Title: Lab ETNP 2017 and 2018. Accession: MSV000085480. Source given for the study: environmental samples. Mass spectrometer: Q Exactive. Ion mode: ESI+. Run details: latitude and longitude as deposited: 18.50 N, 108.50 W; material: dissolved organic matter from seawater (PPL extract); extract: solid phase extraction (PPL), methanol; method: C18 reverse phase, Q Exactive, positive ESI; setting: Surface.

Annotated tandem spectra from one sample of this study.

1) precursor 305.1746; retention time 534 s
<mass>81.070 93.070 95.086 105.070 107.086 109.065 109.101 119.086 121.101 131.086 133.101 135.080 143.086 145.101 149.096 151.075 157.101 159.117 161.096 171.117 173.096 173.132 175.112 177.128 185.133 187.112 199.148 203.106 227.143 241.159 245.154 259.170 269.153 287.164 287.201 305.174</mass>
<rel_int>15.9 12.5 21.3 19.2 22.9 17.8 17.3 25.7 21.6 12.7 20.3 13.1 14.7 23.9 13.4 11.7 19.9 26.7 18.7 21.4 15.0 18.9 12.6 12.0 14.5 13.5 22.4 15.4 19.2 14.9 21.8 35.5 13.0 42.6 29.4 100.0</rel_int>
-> The ion is C18H25O4+. Estimated probability 1.00.
Peak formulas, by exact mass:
  81.070 = C6H9+
  93.070 = C7H9+
  95.086 = C7H11+
  105.070 = C8H9+
  107.086 = C8H11+
  109.065 = C7H9O+
  109.101 = C8H13+
  119.086 = C9H11+
  131.086 = C10H11+
  135.080 = C9H11O+
  143.086 = C11H11+
  149.096 = C10H13O+
  151.075 = C9H11O2+
  157.101 = C12H13+
  159.117 = C12H15+
  161.096 = C11H13O+
  171.117 = C13H15+
  173.096 = C12H13O+
  173.132 = C13H17+
  175.112 = C12H15O+
  177.128 = C12H17O+
  185.133 = C14H17+
  187.112 = C13H15O+
  199.148 = C15H19+
  203.106 = C13H15O2+
  227.143 = C16H19O+ (C2H6O3 lost)
  241.159 = C17H21O+ (CH2O2 + H2O lost)
  245.154 = C16H21O2+ (C2H4O2 lost)
  259.170 = C17H23O2+ (CH2O2 lost)
  269.153 = C18H21O2+ (2 H2O lost)
  287.164 = C18H23O3+ (H2O lost)
  305.174 = precursor

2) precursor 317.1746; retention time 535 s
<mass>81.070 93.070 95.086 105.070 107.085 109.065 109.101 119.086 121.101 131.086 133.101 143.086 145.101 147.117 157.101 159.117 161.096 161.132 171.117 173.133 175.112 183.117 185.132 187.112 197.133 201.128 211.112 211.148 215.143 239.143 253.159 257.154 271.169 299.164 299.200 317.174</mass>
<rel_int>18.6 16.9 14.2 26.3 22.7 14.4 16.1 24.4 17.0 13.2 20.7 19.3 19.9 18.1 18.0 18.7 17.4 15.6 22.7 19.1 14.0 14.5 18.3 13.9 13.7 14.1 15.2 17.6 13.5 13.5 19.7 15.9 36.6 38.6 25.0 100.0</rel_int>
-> The ion is C19H25O4+. Estimated probability 1.00.
Peak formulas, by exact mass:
  81.070 = C6H9+
  93.070 = C7H9+
  95.086 = C7H11+
  105.070 = C8H9+
  107.085 = C8H11+
  109.065 = C7H9O+
  109.101 = C8H13+
  119.086 = C9H11+
  131.086 = C10H11+
  143.086 = C11H11+
  147.117 = C11H15+
  157.101 = C12H13+
  159.117 = C12H15+
  161.096 = C11H13O+
  161.132 = C12H17+
  171.117 = C13H15+
  173.133 = C13H17+
  175.112 = C12H15O+
  183.117 = C14H15+
  185.132 = C14H17+
  187.112 = C13H15O+
  197.133 = C15H17+
  201.128 = C14H17O+
  211.112 = C15H15O+
  211.148 = C16H19+
  215.143 = C15H19O+
  239.143 = C17H19O+ (C2H6O3 lost)
  253.159 = C18H21O+ (CH2O2 + H2O lost)
  257.154 = C17H21O2+ (C2H4O2 lost)
  271.169 = C18H23O2+ (CH2O2 lost)
  299.164 = C19H23O3+ (H2O lost)
  317.174 = precursor

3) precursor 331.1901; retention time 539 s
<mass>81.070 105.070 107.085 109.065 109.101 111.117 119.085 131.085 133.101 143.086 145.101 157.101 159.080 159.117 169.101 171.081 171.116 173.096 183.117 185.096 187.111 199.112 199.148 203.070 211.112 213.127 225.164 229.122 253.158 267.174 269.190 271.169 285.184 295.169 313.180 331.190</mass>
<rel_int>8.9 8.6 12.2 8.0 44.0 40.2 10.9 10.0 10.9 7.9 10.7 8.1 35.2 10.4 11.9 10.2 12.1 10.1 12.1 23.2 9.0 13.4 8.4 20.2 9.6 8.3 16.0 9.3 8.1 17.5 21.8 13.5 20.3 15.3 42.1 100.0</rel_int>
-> The ion is C20H27O4+. Estimated probability 1.00.
Peak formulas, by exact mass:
  81.070 = C6H9+
  105.070 = C8H9+
  107.085 = C8H11+
  109.065 = C7H9O+
  109.101 = C8H13+
  111.117 = C8H15+
  119.085 = C9H11+
  131.085 = C10H11+
  143.086 = C11H11+
  157.101 = C12H13+
  159.080 = C11H11O+
  159.117 = C12H15+
  169.101 = C13H13+
  171.081 = C12H11O+
  171.116 = C13H15+
  173.096 = C12H13O+
  183.117 = C14H15+
  185.096 = C13H13O+
  187.111 = C13H15O+
  199.112 = C14H15O+
  199.148 = C15H19+
  203.070 = C12H11O3+
  211.112 = C15H15O+
  213.127 = C15H17O+
  225.164 = C17H21+
  229.122 = C15H17O2+
  267.174 = C19H23O+ (CH2O2 + H2O lost)
  269.190 = C19H25O+ (CH2O3 lost)
  271.169 = C18H23O2+ (C2H4O2 lost)
  285.184 = C19H25O2+ (CH2O2 lost)
  295.169 = C20H23O2+ (2 H2O lost)
  313.180 = C20H25O3+ (H2O lost)
  331.190 = precursor

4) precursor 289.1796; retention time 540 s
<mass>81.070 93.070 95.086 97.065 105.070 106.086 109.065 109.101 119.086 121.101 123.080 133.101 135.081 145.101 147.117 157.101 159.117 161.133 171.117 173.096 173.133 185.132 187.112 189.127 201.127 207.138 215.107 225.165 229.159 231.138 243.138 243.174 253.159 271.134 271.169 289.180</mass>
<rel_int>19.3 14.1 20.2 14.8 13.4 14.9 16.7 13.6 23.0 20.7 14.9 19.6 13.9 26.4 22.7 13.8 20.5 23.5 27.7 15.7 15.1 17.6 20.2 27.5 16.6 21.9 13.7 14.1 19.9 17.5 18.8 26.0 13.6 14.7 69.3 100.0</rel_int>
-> The ion is C18H25O3+. Estimated probability 1.00.
Peak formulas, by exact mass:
  81.070 = C6H9+
  93.070 = C7H9+
  95.086 = C7H11+
  97.065 = C6H9O+
  105.070 = C8H9+
  109.065 = C7H9O+
  109.101 = C8H13+
  119.086 = C9H11+
  123.080 = C8H11O+
  135.081 = C9H11O+
  147.117 = C11H15+
  157.101 = C12H13+
  159.117 = C12H15+
  161.133 = C12H17+
  171.117 = C13H15+
  173.096 = C12H13O+
  173.133 = C13H17+
  185.132 = C14H17+
  187.112 = C13H15O+
  189.127 = C13H17O+
  201.127 = C14H17O+ (C4H8O2 lost)
  207.138 = C13H19O2+ (C5H6O lost)
  215.107 = C14H15O2+ (C4H10O lost)
  225.165 = C17H21+ (CH2O2 + H2O lost)
  229.159 = C16H21O+ (C2H4O2 lost)
  231.138 = C15H19O2+ (C3H6O lost)
  243.138 = C16H19O2+ (C2H6O lost)
  243.174 = C17H23O+ (CH2O2 lost)
  253.159 = C18H21O+ (2 H2O lost)
  271.169 = C18H23O2+ (H2O lost)
  289.180 = precursor

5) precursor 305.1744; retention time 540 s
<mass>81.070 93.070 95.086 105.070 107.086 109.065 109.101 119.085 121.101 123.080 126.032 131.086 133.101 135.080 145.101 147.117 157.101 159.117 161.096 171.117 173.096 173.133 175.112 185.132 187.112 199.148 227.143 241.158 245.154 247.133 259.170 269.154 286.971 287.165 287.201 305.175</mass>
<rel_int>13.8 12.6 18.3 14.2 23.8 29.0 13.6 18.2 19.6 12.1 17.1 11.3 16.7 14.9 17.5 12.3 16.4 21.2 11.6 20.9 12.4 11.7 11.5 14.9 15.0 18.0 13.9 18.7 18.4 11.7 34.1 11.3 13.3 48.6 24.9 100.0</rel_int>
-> The ion is C18H25O4+. Estimated probability 1.00.
Peak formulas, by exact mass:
  81.070 = C6H9+
  93.070 = C7H9+
  95.086 = C7H11+
  105.070 = C8H9+
  107.086 = C8H11+
  109.065 = C7H9O+
  109.101 = C8H13+
  119.085 = C9H11+
  123.080 = C8H11O+
  126.032 = C6H6O3+•
  131.086 = C10H11+
  135.080 = C9H11O+
  147.117 = C11H15+
  157.101 = C12H13+
  159.117 = C12H15+
  161.096 = C11H13O+
  171.117 = C13H15+
  173.096 = C12H13O+
  173.133 = C13H17+
  175.112 = C12H15O+
  185.132 = C14H17+
  187.112 = C13H15O+
  199.148 = C15H19+
  227.143 = C16H19O+ (C2H6O3 lost)
  241.158 = C17H21O+ (CH2O2 + H2O lost)
  245.154 = C16H21O2+ (C2H4O2 lost)
  247.133 = C15H19O3+ (C3H6O lost)
  259.170 = C17H23O2+ (CH2O2 lost)
  269.154 = C18H21O2+ (2 H2O lost)
  287.165 = C18H23O3+ (H2O lost)
  305.175 = precursor

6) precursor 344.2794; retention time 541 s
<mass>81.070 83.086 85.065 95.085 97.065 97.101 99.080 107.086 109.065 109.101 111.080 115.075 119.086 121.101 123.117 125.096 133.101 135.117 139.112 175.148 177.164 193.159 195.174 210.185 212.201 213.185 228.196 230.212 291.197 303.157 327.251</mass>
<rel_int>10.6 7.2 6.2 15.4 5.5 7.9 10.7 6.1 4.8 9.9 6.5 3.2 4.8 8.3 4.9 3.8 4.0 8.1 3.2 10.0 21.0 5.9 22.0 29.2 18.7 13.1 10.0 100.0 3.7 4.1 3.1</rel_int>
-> The ion is C19H38NO4+. Estimated probability 0.96.
Peak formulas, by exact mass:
  81.070 = C6H9+
  83.086 = C6H11+
  85.065 = C5H9O+
  95.085 = C7H11+
  97.065 = C6H9O+
  97.101 = C7H13+
  99.080 = C6H11O+
  107.086 = C8H11+
  109.065 = C7H9O+
  109.101 = C8H13+
  111.080 = C7H11O+
  119.086 = C9H11+
  123.117 = C9H15+
  135.117 = C10H15+
  175.148 = C13H19+
  177.164 = C13H21+
  195.174 = C13H23O+
  210.185 = C13H24NO+
  212.201 = C13H26NO+
  213.185 = C13H25O2+
  228.196 = C13H26NO2+
  230.212 = C13H28NO2+

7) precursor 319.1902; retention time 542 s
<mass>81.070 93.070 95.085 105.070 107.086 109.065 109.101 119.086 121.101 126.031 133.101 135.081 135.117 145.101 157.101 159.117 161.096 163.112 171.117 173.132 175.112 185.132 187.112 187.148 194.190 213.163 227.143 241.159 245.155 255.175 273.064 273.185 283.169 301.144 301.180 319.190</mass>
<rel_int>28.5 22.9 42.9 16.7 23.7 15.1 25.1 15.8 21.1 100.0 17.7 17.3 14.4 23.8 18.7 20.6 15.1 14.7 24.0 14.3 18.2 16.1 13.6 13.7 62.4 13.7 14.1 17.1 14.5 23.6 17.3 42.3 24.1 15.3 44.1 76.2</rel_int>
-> The ion is C19H27O4+. Estimated probability 1.00.
Peak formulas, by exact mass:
  81.070 = C6H9+
  93.070 = C7H9+
  95.085 = C7H11+
  105.070 = C8H9+
  107.086 = C8H11+
  109.065 = C7H9O+
  109.101 = C8H13+
  119.086 = C9H11+
  126.031 = C6H6O3+•
  135.081 = C9H11O+
  135.117 = C10H15+
  157.101 = C12H13+
  159.117 = C12H15+
  161.096 = C11H13O+
  163.112 = C11H15O+
  171.117 = C13H15+
  173.132 = C13H17+
  175.112 = C12H15O+
  185.132 = C14H17+
  187.112 = C13H15O+
  187.148 = C14H19+
  213.163 = C16H21+
  227.143 = C16H19O+ (C3H8O3 lost)
  241.159 = C17H21O+ (C2H6O3 lost)
  255.175 = C18H23O+ (CH2O2 + H2O lost)
  273.185 = C18H25O2+ (CH2O2 lost)
  283.169 = C19H23O2+ (2 H2O lost)
  301.180 = C19H25O3+ (H2O lost)
  319.190 = precursor

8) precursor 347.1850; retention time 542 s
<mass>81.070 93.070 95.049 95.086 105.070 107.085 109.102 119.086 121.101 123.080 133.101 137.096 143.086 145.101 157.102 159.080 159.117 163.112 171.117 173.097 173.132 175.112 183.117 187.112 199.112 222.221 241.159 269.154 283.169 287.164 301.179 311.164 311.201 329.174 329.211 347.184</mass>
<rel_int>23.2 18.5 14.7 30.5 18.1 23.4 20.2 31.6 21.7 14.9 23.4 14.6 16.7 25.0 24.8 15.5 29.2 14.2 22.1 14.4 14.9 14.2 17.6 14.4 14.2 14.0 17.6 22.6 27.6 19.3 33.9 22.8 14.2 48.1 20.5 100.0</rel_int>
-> The ion is C20H27O5+. Estimated probability 1.00.
Peak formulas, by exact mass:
  81.070 = C6H9+
  93.070 = C7H9+
  95.049 = C6H7O+
  95.086 = C7H11+
  105.070 = C8H9+
  107.085 = C8H11+
  109.102 = C8H13+
  119.086 = C9H11+
  123.080 = C8H11O+
  137.096 = C9H13O+
  143.086 = C11H11+
  157.102 = C12H13+
  159.080 = C11H11O+
  159.117 = C12H15+
  163.112 = C11H15O+
  171.117 = C13H15+
  173.097 = C12H13O+
  173.132 = C13H17+
  175.112 = C12H15O+
  183.117 = C14H15+
  187.112 = C13H15O+
  199.112 = C14H15O+
  241.159 = C17H21O+
  269.154 = C18H21O2+ (C2H6O3 lost)
  283.169 = C19H23O2+ (CH2O2 + H2O lost)
  287.164 = C18H23O3+ (C2H4O2 lost)
  301.179 = C19H25O3+ (CH2O2 lost)
  311.164 = C20H23O3+ (2 H2O lost)
  329.174 = C20H25O4+ (H2O lost)
  347.184 = precursor

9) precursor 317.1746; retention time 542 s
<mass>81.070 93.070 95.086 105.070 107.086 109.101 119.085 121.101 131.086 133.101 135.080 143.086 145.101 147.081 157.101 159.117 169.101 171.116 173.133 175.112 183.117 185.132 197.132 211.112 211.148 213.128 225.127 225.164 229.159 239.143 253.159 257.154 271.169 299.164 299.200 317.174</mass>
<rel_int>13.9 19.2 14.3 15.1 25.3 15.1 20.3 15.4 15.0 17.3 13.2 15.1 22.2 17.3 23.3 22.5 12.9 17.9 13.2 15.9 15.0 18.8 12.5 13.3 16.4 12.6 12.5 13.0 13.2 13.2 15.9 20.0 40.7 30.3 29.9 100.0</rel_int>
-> The ion is C19H25O4+. Estimated probability 1.00.
Peak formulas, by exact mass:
  81.070 = C6H9+
  93.070 = C7H9+
  95.086 = C7H11+
  105.070 = C8H9+
  107.086 = C8H11+
  109.101 = C8H13+
  119.085 = C9H11+
  131.086 = C10H11+
  135.080 = C9H11O+
  143.086 = C11H11+
  147.081 = C10H11O+
  157.101 = C12H13+
  159.117 = C12H15+
  169.101 = C13H13+
  171.116 = C13H15+
  173.133 = C13H17+
  175.112 = C12H15O+
  183.117 = C14H15+
  185.132 = C14H17+
  197.132 = C15H17+
  211.112 = C15H15O+
  211.148 = C16H19+
  213.128 = C15H17O+
  225.127 = C16H17O+ (C3H8O3 lost)
  225.164 = C17H21+ (C2H4O4 lost)
  229.159 = C16H21O+ (C3H4O3 lost)
  239.143 = C17H19O+ (C2H6O3 lost)
  253.159 = C18H21O+ (CH2O2 + H2O lost)
  257.154 = C17H21O2+ (C2H4O2 lost)
  271.169 = C18H23O2+ (CH2O2 lost)
  299.164 = C19H23O3+ (H2O lost)
  317.174 = precursor

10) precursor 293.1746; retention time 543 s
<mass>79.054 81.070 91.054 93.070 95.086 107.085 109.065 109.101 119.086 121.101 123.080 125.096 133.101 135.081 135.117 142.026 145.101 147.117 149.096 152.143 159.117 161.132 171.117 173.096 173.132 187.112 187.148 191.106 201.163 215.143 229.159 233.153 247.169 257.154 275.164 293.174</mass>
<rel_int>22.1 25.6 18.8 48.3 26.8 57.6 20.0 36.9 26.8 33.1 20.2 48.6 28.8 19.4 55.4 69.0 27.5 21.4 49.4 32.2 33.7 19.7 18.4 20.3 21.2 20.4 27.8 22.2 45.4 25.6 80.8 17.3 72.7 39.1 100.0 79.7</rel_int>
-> The ion is C17H25O4+. Estimated probability 1.00.
Peak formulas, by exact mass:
  79.054 = C6H7+
  81.070 = C6H9+
  91.054 = C7H7+
  93.070 = C7H9+
  95.086 = C7H11+
  107.085 = C8H11+
  109.065 = C7H9O+
  109.101 = C8H13+
  119.086 = C9H11+
  123.080 = C8H11O+
  125.096 = C8H13O+
  135.081 = C9H11O+
  135.117 = C10H15+
  142.026 = C6H6O4+•
  147.117 = C11H15+
  149.096 = C10H13O+
  159.117 = C12H15+
  161.132 = C12H17+
  171.117 = C13H15+
  173.096 = C12H13O+
  173.132 = C13H17+
  187.112 = C13H15O+
  187.148 = C14H19+
  191.106 = C12H15O2+
  201.163 = C15H21+ (C2H4O4 lost)
  215.143 = C15H19O+ (C2H6O3 lost)
  229.159 = C16H21O+ (CH2O2 + H2O lost)
  233.153 = C15H21O2+ (C2H4O2 lost)
  247.169 = C16H23O2+ (CH2O2 lost)
  257.154 = C17H21O2+ (2 H2O lost)
  275.164 = C17H23O3+ (H2O lost)
  293.174 = precursor

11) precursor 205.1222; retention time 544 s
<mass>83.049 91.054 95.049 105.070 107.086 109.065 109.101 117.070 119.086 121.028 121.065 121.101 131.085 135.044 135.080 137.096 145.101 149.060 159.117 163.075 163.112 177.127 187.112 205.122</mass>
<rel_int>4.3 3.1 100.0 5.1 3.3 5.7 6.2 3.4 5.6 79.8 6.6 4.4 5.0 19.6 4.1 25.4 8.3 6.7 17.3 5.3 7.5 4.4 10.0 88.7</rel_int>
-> The ion is C13H17O2+. Estimated probability 1.00.
Peak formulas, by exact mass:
  83.049 = C5H7O+
  95.049 = C6H7O+
  105.070 = C8H9+
  109.065 = C7H9O+ (C6H8O lost)
  109.101 = C8H13+ (C5H4O2 lost)
  119.086 = C9H11+ (C4H6O2 lost)
  121.028 = C7H5O2+ (C6H12 lost)
  121.065 = C8H9O+ (C5H8O lost)
  131.085 = C10H11+ (C3H6O2 lost)
  135.044 = C8H7O2+ (C5H10 lost)
  135.080 = C9H11O+ (C4H6O lost)
  137.096 = C9H13O+ (C4H4O lost)
  149.060 = C9H9O2+ (C4H8 lost)
  159.117 = C12H15+ (CH2O2 lost)
  163.075 = C10H11O2+ (C3H6 lost)
  163.112 = C11H15O+ (C2H2O lost)
  177.127 = C12H17O+ (CO lost)
  187.112 = C13H15O+ (H2O lost)
  205.122 = precursor

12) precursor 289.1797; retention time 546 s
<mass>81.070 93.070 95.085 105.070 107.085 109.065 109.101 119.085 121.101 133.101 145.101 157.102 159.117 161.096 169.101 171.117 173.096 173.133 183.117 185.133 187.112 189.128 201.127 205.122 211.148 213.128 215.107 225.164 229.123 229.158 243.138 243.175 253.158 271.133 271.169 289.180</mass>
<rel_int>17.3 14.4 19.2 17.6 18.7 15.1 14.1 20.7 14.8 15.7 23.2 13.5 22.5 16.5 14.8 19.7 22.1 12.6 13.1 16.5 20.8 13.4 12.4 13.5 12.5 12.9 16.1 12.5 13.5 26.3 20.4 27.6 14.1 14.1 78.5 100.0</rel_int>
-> The ion is C18H25O3+. Estimated probability 0.98.
Peak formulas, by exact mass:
  81.070 = C6H9+
  93.070 = C7H9+
  95.085 = C7H11+
  105.070 = C8H9+
  107.085 = C8H11+
  109.065 = C7H9O+
  109.101 = C8H13+
  119.085 = C9H11+
  157.102 = C12H13+
  159.117 = C12H15+
  161.096 = C11H13O+
  169.101 = C13H13+
  171.117 = C13H15+
  173.096 = C12H13O+
  173.133 = C13H17+
  183.117 = C14H15+
  185.133 = C14H17+
  187.112 = C13H15O+
  189.128 = C13H17O+
  201.127 = C14H17O+ (C4H8O2 lost)
  205.122 = C13H17O2+ (C5H8O lost)
  211.148 = C16H19+ (C2H6O3 lost)
  213.128 = C15H17O+ (C3H8O2 lost)
  215.107 = C14H15O2+ (C4H10O lost)
  225.164 = C17H21+ (CH2O2 + H2O lost)
  229.123 = C15H17O2+ (C3H8O lost)
  229.158 = C16H21O+ (C2H4O2 lost)
  243.138 = C16H19O2+ (C2H6O lost)
  243.175 = C17H23O+ (CH2O2 lost)
  253.158 = C18H21O+ (2 H2O lost)
  271.169 = C18H23O2+ (H2O lost)
  289.180 = precursor

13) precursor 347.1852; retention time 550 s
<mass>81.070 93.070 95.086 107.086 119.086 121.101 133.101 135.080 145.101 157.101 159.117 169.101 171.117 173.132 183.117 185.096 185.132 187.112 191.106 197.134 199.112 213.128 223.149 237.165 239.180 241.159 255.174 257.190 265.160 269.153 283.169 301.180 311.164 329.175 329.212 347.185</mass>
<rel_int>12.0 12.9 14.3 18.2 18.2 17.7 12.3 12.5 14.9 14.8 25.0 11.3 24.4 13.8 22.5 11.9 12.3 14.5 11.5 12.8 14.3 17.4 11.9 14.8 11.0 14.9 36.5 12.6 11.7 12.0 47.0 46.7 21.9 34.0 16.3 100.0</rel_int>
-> Ion C20H27O5+, likely [M+H]+ of C20H26O5; structure open. Estimated probability 0.87.
Peak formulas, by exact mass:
  81.070 = C6H9+
  93.070 = C7H9+
  95.086 = C7H11+
  107.086 = C8H11+
  119.086 = C9H11+
  135.080 = C9H11O+
  157.101 = C12H13+
  159.117 = C12H15+
  169.101 = C13H13+
  171.117 = C13H15+
  173.132 = C13H17+
  183.117 = C14H15+
  185.096 = C13H13O+
  185.132 = C14H17+
  187.112 = C13H15O+
  191.106 = C12H15O2+
  199.112 = C14H15O+
  213.128 = C15H17O+
  223.149 = C17H19+
  237.165 = C18H21+
  239.180 = C18H23+
  241.159 = C17H21O+
  255.174 = C18H23O+ (C2H4O4 lost)
  257.190 = C18H25O+ (C2H2O4 lost)
  269.153 = C18H21O2+ (C2H6O3 lost)
  283.169 = C19H23O2+ (CH2O2 + H2O lost)
  301.180 = C19H25O3+ (CH2O2 lost)
  311.164 = C20H23O3+ (2 H2O lost)
  329.175 = C20H25O4+ (H2O lost)
  347.185 = precursor

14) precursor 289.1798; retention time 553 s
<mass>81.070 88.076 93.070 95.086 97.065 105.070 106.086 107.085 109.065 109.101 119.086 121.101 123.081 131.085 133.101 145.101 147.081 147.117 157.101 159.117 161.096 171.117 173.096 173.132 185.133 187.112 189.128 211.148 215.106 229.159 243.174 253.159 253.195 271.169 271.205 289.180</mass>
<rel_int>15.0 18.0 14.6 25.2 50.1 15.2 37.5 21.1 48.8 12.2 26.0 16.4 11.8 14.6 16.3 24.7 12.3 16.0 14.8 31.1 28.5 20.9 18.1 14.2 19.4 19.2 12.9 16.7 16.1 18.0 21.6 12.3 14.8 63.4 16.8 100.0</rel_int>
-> The ion is C18H25O3+. Estimated probability 0.99.
Ranked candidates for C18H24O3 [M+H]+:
  CC12CCC3C(CCC4=CC(=O)CC43C)C1CCC(=O)O2, p=0.08
  CC12CCC3C(CCC45CC(=O)CCC34O5)C1CCC2=O, p=0.06
  CC12CCC3C4CCC(=O)C(O)=C4CCC3C1CCC2=O, p=0.03
  Hynapene B, CC1=C(C=CC=CC(=O)O)C2C(C)CC(C)CC2CC1=O, p=0.03
  other, p=0.80
Peak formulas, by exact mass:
  81.070 = C6H9+
  93.070 = C7H9+
  95.086 = C7H11+
  97.065 = C6H9O+
  105.070 = C8H9+
  109.065 = C7H9O+
  109.101 = C8H13+
  119.086 = C9H11+
  123.081 = C8H11O+
  131.085 = C10H11+
  147.081 = C10H11O+
  147.117 = C11H15+
  157.101 = C12H13+
  159.117 = C12H15+
  161.096 = C11H13O+
  171.117 = C13H15+
  173.096 = C12H13O+
  173.132 = C13H17+
  185.133 = C14H17+
  187.112 = C13H15O+
  189.128 = C13H17O+
  211.148 = C16H19+ (C2H6O3 lost)
  215.106 = C14H15O2+ (C4H10O lost)
  229.159 = C16H21O+ (C2H4O2 lost)
  243.174 = C17H23O+ (CH2O2 lost)
  253.159 = C18H21O+ (2 H2O lost)
  271.169 = C18H23O2+ (H2O lost)
  289.180 = precursor

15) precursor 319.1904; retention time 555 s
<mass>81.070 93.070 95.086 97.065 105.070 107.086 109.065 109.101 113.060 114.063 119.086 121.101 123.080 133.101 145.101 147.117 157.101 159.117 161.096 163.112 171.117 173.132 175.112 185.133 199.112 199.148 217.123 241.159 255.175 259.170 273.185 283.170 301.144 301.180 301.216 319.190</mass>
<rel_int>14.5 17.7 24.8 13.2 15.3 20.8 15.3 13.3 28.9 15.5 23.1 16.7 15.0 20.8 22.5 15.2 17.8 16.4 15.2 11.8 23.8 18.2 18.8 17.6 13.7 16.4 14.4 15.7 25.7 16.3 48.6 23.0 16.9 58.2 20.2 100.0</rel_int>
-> The ion is C19H27O4+. Estimated probability 1.00.
Peak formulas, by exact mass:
  81.070 = C6H9+
  93.070 = C7H9+
  95.086 = C7H11+
  97.065 = C6H9O+
  105.070 = C8H9+
  107.086 = C8H11+
  109.065 = C7H9O+
  109.101 = C8H13+
  113.060 = C6H9O2+
  119.086 = C9H11+
  123.080 = C8H11O+
  147.117 = C11H15+
  157.101 = C12H13+
  159.117 = C12H15+
  161.096 = C11H13O+
  163.112 = C11H15O+
  171.117 = C13H15+
  173.132 = C13H17+
  175.112 = C12H15O+
  185.133 = C14H17+
  199.112 = C14H15O+
  199.148 = C15H19+
  241.159 = C17H21O+ (C2H6O3 lost)
  255.175 = C18H23O+ (CH2O2 + H2O lost)
  273.185 = C18H25O2+ (CH2O2 lost)
  283.170 = C19H23O2+ (2 H2O lost)
  301.180 = C19H25O3+ (H2O lost)
  319.190 = precursor

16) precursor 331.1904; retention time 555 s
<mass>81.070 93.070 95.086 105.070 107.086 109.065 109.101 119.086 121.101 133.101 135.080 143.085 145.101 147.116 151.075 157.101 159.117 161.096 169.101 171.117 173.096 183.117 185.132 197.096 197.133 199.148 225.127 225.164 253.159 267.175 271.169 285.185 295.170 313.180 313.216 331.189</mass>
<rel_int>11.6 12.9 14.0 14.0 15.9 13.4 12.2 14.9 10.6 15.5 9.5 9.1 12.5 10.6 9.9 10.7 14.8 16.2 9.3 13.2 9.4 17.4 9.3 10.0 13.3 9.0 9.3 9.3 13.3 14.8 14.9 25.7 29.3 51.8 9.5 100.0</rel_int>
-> The ion is C20H27O4+. Estimated probability 1.00.
Peak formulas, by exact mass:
  81.070 = C6H9+
  93.070 = C7H9+
  95.086 = C7H11+
  105.070 = C8H9+
  107.086 = C8H11+
  109.065 = C7H9O+
  109.101 = C8H13+
  119.086 = C9H11+
  135.080 = C9H11O+
  143.085 = C11H11+
  147.116 = C11H15+
  151.075 = C9H11O2+
  157.101 = C12H13+
  159.117 = C12H15+
  161.096 = C11H13O+
  169.101 = C13H13+
  171.117 = C13H15+
  173.096 = C12H13O+
  183.117 = C14H15+
  185.132 = C14H17+
  197.096 = C14H13O+
  197.133 = C15H17+
  199.148 = C15H19+
  225.127 = C16H17O+
  225.164 = C17H21+
  253.159 = C18H21O+ (C2H6O3 lost)
  267.175 = C19H23O+ (CH2O2 + H2O lost)
  271.169 = C18H23O2+ (C2H4O2 lost)
  285.185 = C19H25O2+ (CH2O2 lost)
  295.170 = C20H23O2+ (2 H2O lost)
  313.180 = C20H25O3+ (H2O lost)
  331.189 = precursor

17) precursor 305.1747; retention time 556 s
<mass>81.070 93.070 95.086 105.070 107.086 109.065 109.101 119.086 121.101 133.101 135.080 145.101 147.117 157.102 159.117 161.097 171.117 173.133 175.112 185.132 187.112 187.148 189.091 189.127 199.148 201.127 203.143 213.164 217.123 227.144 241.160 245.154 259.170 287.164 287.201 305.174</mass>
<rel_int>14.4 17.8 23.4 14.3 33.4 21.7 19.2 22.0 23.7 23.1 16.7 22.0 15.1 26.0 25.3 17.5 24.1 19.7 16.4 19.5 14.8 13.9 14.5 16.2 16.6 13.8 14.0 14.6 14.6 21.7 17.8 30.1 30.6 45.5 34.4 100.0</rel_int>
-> The ion is C18H25O4+. Estimated probability 1.00.
Peak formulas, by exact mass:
  81.070 = C6H9+
  93.070 = C7H9+
  95.086 = C7H11+
  105.070 = C8H9+
  107.086 = C8H11+
  109.065 = C7H9O+
  109.101 = C8H13+
  119.086 = C9H11+
  135.080 = C9H11O+
  147.117 = C11H15+
  157.102 = C12H13+
  159.117 = C12H15+
  161.097 = C11H13O+
  171.117 = C13H15+
  173.133 = C13H17+
  175.112 = C12H15O+
  185.132 = C14H17+
  187.112 = C13H15O+
  187.148 = C14H19+
  189.091 = C12H13O2+
  189.127 = C13H17O+
  199.148 = C15H19+
  201.127 = C14H17O+
  203.143 = C14H19O+
  213.164 = C16H21+ (C2H4O4 lost)
  217.123 = C14H17O2+ (C4H8O2 lost)
  227.144 = C16H19O+ (C2H6O3 lost)
  245.154 = C16H21O2+ (C2H4O2 lost)
  259.170 = C17H23O2+ (CH2O2 lost)
  287.164 = C18H23O3+ (H2O lost)
  305.174 = precursor

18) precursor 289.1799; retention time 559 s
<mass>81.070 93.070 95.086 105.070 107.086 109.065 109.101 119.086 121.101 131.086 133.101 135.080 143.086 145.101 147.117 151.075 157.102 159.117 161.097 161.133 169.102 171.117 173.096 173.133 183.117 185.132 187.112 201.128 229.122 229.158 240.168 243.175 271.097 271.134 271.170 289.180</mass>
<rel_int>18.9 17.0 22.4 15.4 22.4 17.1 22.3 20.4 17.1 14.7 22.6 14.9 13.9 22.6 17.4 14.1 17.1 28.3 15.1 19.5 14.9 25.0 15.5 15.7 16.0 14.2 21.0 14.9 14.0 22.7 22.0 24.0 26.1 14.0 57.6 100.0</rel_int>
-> The ion is C18H25O3+. Estimated probability 1.00.
Peak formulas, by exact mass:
  81.070 = C6H9+
  93.070 = C7H9+
  95.086 = C7H11+
  105.070 = C8H9+
  107.086 = C8H11+
  109.065 = C7H9O+
  109.101 = C8H13+
  119.086 = C9H11+
  131.086 = C10H11+
  135.080 = C9H11O+
  143.086 = C11H11+
  147.117 = C11H15+
  151.075 = C9H11O2+
  157.102 = C12H13+
  159.117 = C12H15+
  161.097 = C11H13O+
  161.133 = C12H17+
  169.102 = C13H13+
  171.117 = C13H15+
  173.096 = C12H13O+
  173.133 = C13H17+
  183.117 = C14H15+
  185.132 = C14H17+
  187.112 = C13H15O+
  201.128 = C14H17O+ (C4H8O2 lost)
  229.122 = C15H17O2+ (C3H8O lost)
  229.158 = C16H21O+ (C2H4O2 lost)
  243.175 = C17H23O+ (CH2O2 lost)
  271.170 = C18H23O2+ (H2O lost)
  289.180 = precursor
